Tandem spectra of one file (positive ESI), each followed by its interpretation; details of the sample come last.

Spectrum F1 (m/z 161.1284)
161.128|41 [precursor]
130.086|7 [C6H12NO2+ (CH5N lost)]
104.071|25 [C4H10NO2+ (C3H7N lost)]
84.081|11 [C5H10N+ (C2H7NO2 lost)]
58.066|100 [C3H8N+ (C4H9NO2 lost)]
Identity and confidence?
Ion formula C7H17N2O2+; adduct and structure open. Likely class: Carboxylic acids and derivatives. Elutes at 1.7 min.

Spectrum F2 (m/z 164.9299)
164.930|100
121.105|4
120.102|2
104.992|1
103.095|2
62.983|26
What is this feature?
Unassigned. Elutes at 1.7 min.

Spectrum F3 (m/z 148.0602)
132.102|22
132.054|36
130.050|10 [C5H8NO3+ (H2O lost)]
104.060|21
102.055|23 [C4H8NO2+ (CH2O2 lost)]
88.076|12
86.049|32
85.048|7
84.045|100 [C4H6NO+ (CH2O2 + H2O lost)]
70.066|6 [C4H8N+ (CH2O4 lost)]
What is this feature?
Ion formula C5H10NO4+; adduct and structure open. Likely class: Carboxylic acids and derivatives. May be an in-source fragment. Elutes at 1.8 min.

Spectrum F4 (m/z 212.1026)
212.103|100 [precursor]
194.093|6 [C9H12N3O2+ (H2O lost)]
181.812|4
170.092|18 [C7H12N3O2+ (C2H2O lost)]
168.989|4
168.113|10 [C8H14N3O+ (CO2 lost)]
166.098|9 [C8H12N3O+ (CH2O2 lost)]
153.066|16 [C7H9N2O2+ (C2H5NO lost)]
124.087|19 [C6H10N3+ (C3H4O3 lost)]
109.076|69 [C6H9N2+ (C3H5NO3 lost)]
96.069|14
74.972|4
What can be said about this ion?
C9H13N3O3, [M+H]+: N-Acetyl-3-methylhistidine or an isomer (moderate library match). c1ncn(C)c1CC(NC(C)=O)C(=O)O. (Organic acids and derivatives / Carboxylic acids and derivatives). Elutes at 1.9 min.

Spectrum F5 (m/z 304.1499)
304.150|93 [precursor]
286.139|5
262.139|11
245.114|7 [C10H17N2O5+ (C2H5NO lost)]
244.129|6 [C10H18N3O4+ (C2H4O2 lost)]
226.118|12
216.134|6 [C9H18N3O3+ (C3H4O3 lost)]
198.124|6 [C9H16N3O2+ (C3H6O4 lost)]
189.124|5 [C8H17N2O3+ (C4H5NO3 lost)]
158.044|7 [C6H8NO4+ (C6H14N2O2 lost)]
147.113|71 [C6H15N2O2+ (C6H7NO4 lost)]
130.086|60 [C6H12NO2+ (C6H10N2O4 lost)]
130.050|7 [C5H8NO3+ (C7H14N2O3 lost)]
129.102|87 [C6H13N2O+ (C6H9NO5 lost)]
126.091|5 [C7H12NO+ (C5H10N2O5 lost)]
112.039|4 [C5H6NO2+ (C7H16N2O4 lost)]
101.108|6 [C5H13N2+]
88.040|28 [C3H6NO2+]
84.081|100 [C5H10N+]
70.029|8 [C3H4NO+]
What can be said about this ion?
C12H22N3O6+; most likely C12H21N3O6 as [M+H]+. No structure assigned. Elutes at 1.9 min.

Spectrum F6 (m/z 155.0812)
155.081|41 [precursor]
137.071|100 [C7H9N2O+ (H2O lost)]
109.076|5 [C6H9N2+ (CH2O2 lost)]
95.061|44 [C5H7N2+ (C2H4O2 lost)]
Annotation?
C7H11N2O2+; most likely C7H10N2O2 as [M+H]+. No structure assigned. Elutes at 2.1 min.

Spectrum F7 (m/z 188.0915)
188.092|84 [precursor]
170.081|5
142.086|39 [C7H12NO2+ (CH2O2 lost)]
129.102|10
128.071|100 [C6H10NO2+ (C2H4O2 lost)]
124.076|6 [C7H10NO+ (CH2O2 + H2O lost)]
117.074|65
116.071|49 [C5H10NO2+ (C3H4O2 lost)]
111.044|5 [C6H7O2+ (C2H7NO2 lost)]
86.097|36 [C5H12N+ (C3H2O4 lost)]
84.081|55 [C5H10N+ (C3H4O4 lost)]
84.045|7 [C4H6NO+ (C4H8O3 lost)]
82.066|9 [C5H8N+ (C3H6O4 lost)]
71.069|8
70.066|12 [C4H8N+ (C4H6O4 lost)]
Best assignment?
Ion formula C8H14NO4+; adduct and structure open. Elutes at 2.1 min.

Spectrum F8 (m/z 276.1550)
276.155|28 [precursor]
259.129|8 [C11H19N2O5+ (NH3 lost)]
188.092|14 [C8H14NO4+ (C3H8N2O lost)]
152.070|8 [C8H10NO2+ (C3H12N2O3 lost)]
147.113|5 [C6H15N2O2+ (C5H7NO3 lost)]
138.055|7 [C7H8NO2+ (C4H14N2O3 lost)]
129.102|15 [C6H13N2O+ (C5H9NO4 lost)]
128.070|6 [C6H10NO2+ (C5H12N2O3 lost)]
101.060|8 [C5H9O2+ (C6H13N3O3 lost)]
84.081|100 [C5H10N+ (C6H12N2O5 lost)]
What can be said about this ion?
C11H22N3O5+; most likely C11H21N3O5 as [M+H]+. No structure assigned. Likely class: Carboxylic acids and derivatives. Elutes at 2.2 min.
Chance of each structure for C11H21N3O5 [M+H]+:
- 0.53 lysylglutamic acid, NCCCCC(N)C(=O)NC(CCC(=O)O)C(=O)O
- 0.03 gamma-Glutamyllysine, NCCCCC(NC(=O)CCC(N)C(=O)O)C(=O)O
- 0.44 not listed

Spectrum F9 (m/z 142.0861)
142.086|100 [precursor]
131.974|2
113.964|3
96.081|38 [C6H10N+ (CH2O2 lost)]
68.050|10 [C4H6N+ (C3H6O2 lost)]
What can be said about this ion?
Ion formula C7H12NO2+; adduct and structure open. Likely class: Carboxylic acids and derivatives. Elutes at 2.3 min.

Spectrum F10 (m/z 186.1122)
186.112|17 [precursor]
138.055|6
128.071|100 [C6H10NO2+ (C3H6O lost)]
82.066|12 [C5H8N+ (C4H8O3 lost)]
Annotation?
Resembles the [M+H]+ spectrum of a known compound (CCC(C)C(NC(C)CC(C)=O)C(=O)O, m/z 216.1594); the precursor differs by -C2H6. Ion C9H16NO3+, neutral C9H15NO3. The scaffold is a hypothesis. Elutes at 2.3 min.

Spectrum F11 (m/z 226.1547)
226.155|80 [precursor]
209.128|100 [C11H17N2O2+ (NH3 lost)]
181.133|4 [C10H17N2O+ (CH3NO lost)]
136.972|10
125.071|20 [C6H9N2O+ (C5H11NO lost)]
120.012|5
118.962|5
110.072|5 [C5H8N3+ (C6H12O2 lost)]
84.081|9 [C5H10N+ (C6H10N2O2 lost)]
70.066|5 [C4H8N+ (C7H12N2O2 lost)]
Best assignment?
C11H20N3O2+; most likely C11H19N3O2 as [M+H]+. No structure assigned. Likely class: Carboxylic acids and derivatives. Elutes at 2.7 min.
Chance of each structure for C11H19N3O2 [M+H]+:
- 0.40 NCCCCC1NC(=O)C2CCCN2C1=O
- 0.60 not listed

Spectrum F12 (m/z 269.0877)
252.318|7
153.041|100 [C5H5N4O2+ (C5H8O3 lost)]
146.955|6
117.055|27 [C5H9O3+ (C5H4N4O2 lost)]
110.071|15 [C5H8N3+ (C5H5NO5 lost)]
99.045|12 [C5H7O2+ (C5H6N4O3 lost)]
92.015|8
87.861|6
81.034|12 [C5H5O+ (C5H8N4O4 lost)]
79.021|6
60.980|5
52.957|5
Annotation?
C10H13N4O5+; most likely C10H12N4O5 as [M+H]+. No structure assigned. Elutes at 3.5 min.
Chance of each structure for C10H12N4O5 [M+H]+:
- 0.06 O=c1[nH]c(=O)c2ncn(C3CC(O)C(CO)O3)c2[nH]1
- 0.04 xanthosine, O=c1nc(O)c2c(ncn2C2CC(O)C(CO)O2)[nH]1
- 0.90 not listed

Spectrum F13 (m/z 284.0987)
174.866|5
168.052|23 [C5H6N5O2+ (C5H8O3 lost)]
152.056|100 [C5H6N5O+ (C5H8O4 lost)]
141.103|6 [C7H13N2O+ (C3HN3O4 lost)]
92.013|6
74.060|7 [C3H8NO+]
70.066|13 [C4H8N+]
Annotation?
C10H14N5O5+; most likely C10H13N5O5 as [M+H]+. No structure assigned. Elutes at 3.6 min.
Chance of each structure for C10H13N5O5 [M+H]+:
- 0.33 Guanosine, Nc1nc2c(ncn2C2OC(CO)C(O)C2O)c(=O)[nH]1
- 0.06 Crotonoside, Nc1nc(O)nc2c1ncn2C1OC(CO)C(O)C1O
- 0.61 not listed

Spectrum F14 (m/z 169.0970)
169.097|15 [precursor]
151.087|12 [C8H11N2O+ (H2O lost)]
134.059|8
125.107|100 [C7H13N2+ (CO2 lost)]
124.039|7 [C6H6NO2+ (C2H7N lost)]
123.118|7
108.081|96 [C7H10N+ (CH3NO2 lost)]
107.933|6
106.066|11 [C7H8N+ (CH5NO2 lost)]
92.012|6
80.050|42 [C5H6N+ (C3H7NO2 lost)]
Best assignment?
Ion formula C8H13N2O2+; adduct and structure open. Elutes at 3.7 min.

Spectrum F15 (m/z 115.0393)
115.039|44 [precursor]
109.959|6
108.959|9
97.065|9
91.949|14
90.948|16
87.045|100 [C4H7O2+ (CO lost)]
73.938|8
73.065|6
72.938|13
69.071|27
69.034|11 [C4H5O+ (CH2O2 lost)]
68.884|5
59.050|20 [C3H7O+ (C2O2 lost)]
55.935|31
55.019|6 [C3H3O+ (C2H4O2 lost)]
What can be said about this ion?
Ion formula C5H7O3+; adduct and structure open. May be an in-source fragment. Elutes at 3.9 min.

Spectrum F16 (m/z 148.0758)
148.076|8 [precursor]
131.049|11 [C9H7O+ (NH3 lost)]
130.050|29
130.029|26
120.081|45 [C8H10N+ (CO lost)]
106.065|8 [C7H8N+ (C2H2O lost)]
103.055|46 [C8H7+ (CH3NO lost)]
102.055|35
91.055|50 [C7H7+ (C2H3NO lost)]
88.076|13
84.045|100 [C4H6NO+ (C5H4 lost)]
56.050|5 [C3H6N+ (C6H4O lost)]
Which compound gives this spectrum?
Ion formula C9H10NO+; adduct and structure open. Elutes at 4.2 min.

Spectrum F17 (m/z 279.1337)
182.081|9 [C9H12NO3+ (C5H7NO lost)]
136.076|100 [C8H10NO+ (C6H9NO3 lost)]
119.050|8 [C8H7O+ (C6H12N2O3 lost)]
91.055|5 [C7H7+ (C7H12N2O4 lost)]
72.082|66 [C4H10N+]
55.055|5 [C4H7+]
Annotation?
Ion formula C14H19N2O4+; adduct and structure open. Likely class: Carboxylic acids and derivatives. Elutes at 4.5 min.
Chance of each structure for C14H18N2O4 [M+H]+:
- 0.19 prolyltyrosine, O=C(O)C(Cc1ccc(O)cc1)NC(=O)C1CCCN1
- 0.04 NC(Cc1ccc(O)cc1)C(=O)OC(=O)C1CCCN1
- 0.77 not listed

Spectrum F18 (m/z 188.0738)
188.074|15 [precursor]
170.063|100 [C8H12NOS+ (H2O lost)]
152.053|4 [C8H10NS+ (2 H2O lost)]
140.053|11 [C7H10NS+ (CH4O2 lost)]
Annotation?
C8H14NO2S+; most likely C8H13NO2S as [M+H]+. No structure assigned. Likely class: Azoles. Elutes at 5.3 min.

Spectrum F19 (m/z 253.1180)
253.117|16 [precursor]
210.153|7
207.112|19
196.840|7
166.086|76 [C9H12NO2+ (C3H5NO2 lost)]
120.081|100 [C8H10N+ (C4H7NO4 lost)]
117.093|7
110.879|7
60.045|62 [C2H6NO+ (C10H11NO3 lost)]
55.942|5
Which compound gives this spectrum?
Ser-phe, NC(CO)C(=O)NC(Cc1ccccc1)C(=O)O or a close isomer (C12H16N2O4, [M+H]+). Likely class: Carboxylic acids and derivatives. Elutes at 5.3 min.
Chance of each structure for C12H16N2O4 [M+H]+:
- 0.92 Ser-phe, NC(CO)C(=O)NC(Cc1ccccc1)C(=O)O
- 0.08 not listed

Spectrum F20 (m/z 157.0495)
157.049|23 [precursor]
151.961|6
144.966|6
139.075|11
139.039|100 [C7H7O3+ (H2O lost)]
129.102|5
126.956|5
111.081|17
111.044|8 [C6H7O2+ (CH2O2 lost)]
97.065|67
87.045|4 [C4H7O2+ (C3H2O2 lost)]
83.050|7 [C5H7O+ (C2H2O3 lost)]
72.081|6
69.034|5 [C4H5O+ (C3H4O3 lost)]
55.019|13 [C3H3O+ (C4H6O3 lost)]
53.940|8
What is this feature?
C7H9O4+; most likely C7H8O4 as [M+H]+. No structure assigned. Elutes at 5.4 min.

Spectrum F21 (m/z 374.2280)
281.346|4
227.176|14 [C12H23N2O2+ (C5H9NO4 lost)]
199.180|30 [C11H23N2O+ (C6H9NO5 lost)]
86.097|100 [C5H12N+]
Which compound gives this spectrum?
C17H32N3O6+; most likely C17H31N3O6 as [M+H]+. No structure assigned. Elutes at 5.7 min.
Chance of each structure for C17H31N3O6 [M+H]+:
- 0.06 Ile-Ile-Glu, CCC(C)C(N)C(=O)NC(C(=O)NC(CCC(=O)O)C(=O)O)C(C)CC
- 0.06 Leu-Leu-Glu, CC(C)CC(N)C(=O)NC(CC(C)C)C(=O)NC(CCC(=O)O)C(=O)O
- 0.05 Ile-Leu-Glu, CCC(C)C(N)C(=O)NC(CC(C)C)C(=O)NC(CCC(=O)O)C(=O)O
- 0.83 not listed

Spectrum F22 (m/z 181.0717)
181.072|100 [precursor]
142.061|11 [C5H8N3O2+ (C2HN lost)]
124.050|20 [C5H6N3O+ (C2H3NO lost)]
112.021|2
63.940|2
Which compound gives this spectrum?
C7H9N4O2+; most likely C7H8N4O2 as [M+H]+. No structure assigned. Elutes at 5.8 min.
Chance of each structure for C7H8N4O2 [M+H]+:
- 0.38 Theophylline, Cn1c(=O)c2[nH]cnc2n(C)c1=O
- 0.18 Paraxanthine, Cn1c(O)nc2ncn(C)c2c1=O
- 0.09 1,9-dimethyl-7H-purine-6,8-dione, Cn1cnc2c([nH]c(=O)n2C)c1=O
- 0.35 not listed

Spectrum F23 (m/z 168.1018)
168.102|100 [precursor]
150.091|44 [C9H12NO+ (H2O lost)]
122.097|32 [C8H12N+ (CH2O2 lost)]
112.113|9 [C7H14N+ (C2O2 lost)]
108.081|7 [C7H10N+ (C2H4O2 lost)]
80.930|6
55.940|6
What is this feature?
C9H14NO2+; most likely C9H13NO2 as [M+H]+. No structure assigned. Elutes at 6.3 min.

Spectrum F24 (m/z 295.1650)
295.165|6 [precursor]
136.076|100 [C8H10NO+ (C7H13NO3 lost)]
119.049|11 [C8H7O+ (C7H16N2O3 lost)]
115.024|4
92.010|7
91.055|8 [C7H7+]
86.097|11 [C5H12N+]
Annotation?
H-Tyr-Leu-OH, CC(C)CC(NC(=O)C(N)Cc1ccc(O)cc1)C(=O)O or a close isomer (C15H22N2O4, [M+H]+). Likely class: Carboxylic acids and derivatives. Elutes at 6.4 min.
Chance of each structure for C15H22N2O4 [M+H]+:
- 0.20 H-Tyr-Leu-OH, CC(C)CC(NC(=O)C(N)Cc1ccc(O)cc1)C(=O)O
- 0.09 H-Tyr-Ile-OH, CCC(C)C(NC(=O)C(N)Cc1ccc(O)cc1)C(=O)O
- 0.71 not listed

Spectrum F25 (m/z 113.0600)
113.060|72 [precursor]
108.959|8
96.081|49
96.008|23
95.050|61 [C6H7O+ (H2O lost)]
85.065|73 [C5H9O+ (CO lost)]
71.941|26
71.930|36
71.050|27 [C4H7O+ (C2H2O lost)]
70.066|8
70.029|40
69.034|6 [C4H5O+ (C2H4O lost)]
67.055|56 [C5H7+ (CH2O2 lost)]
65.039|7 [C5H5+ (CH4O2 lost)]
57.071|8 [C4H9+ (C2O2 lost)]
57.034|100 [C3H5O+ (C3H4O lost)]
Identity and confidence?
Ion formula C6H9O2+; adduct and structure open. Elutes at 6.5 min.

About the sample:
Mass spectrometer: Q Exactive
Study design: Sewage sludge was sampled daily and weekly to follow changes in its chemical fingerprint during the COVID-19 pandemic. Runs include daily samples, weekly samples, iterative inclusion-list runs, blanks, QC and calibration standards.
Material: sewage sludge
Method: iterative inclusion list acquisition
Dataset: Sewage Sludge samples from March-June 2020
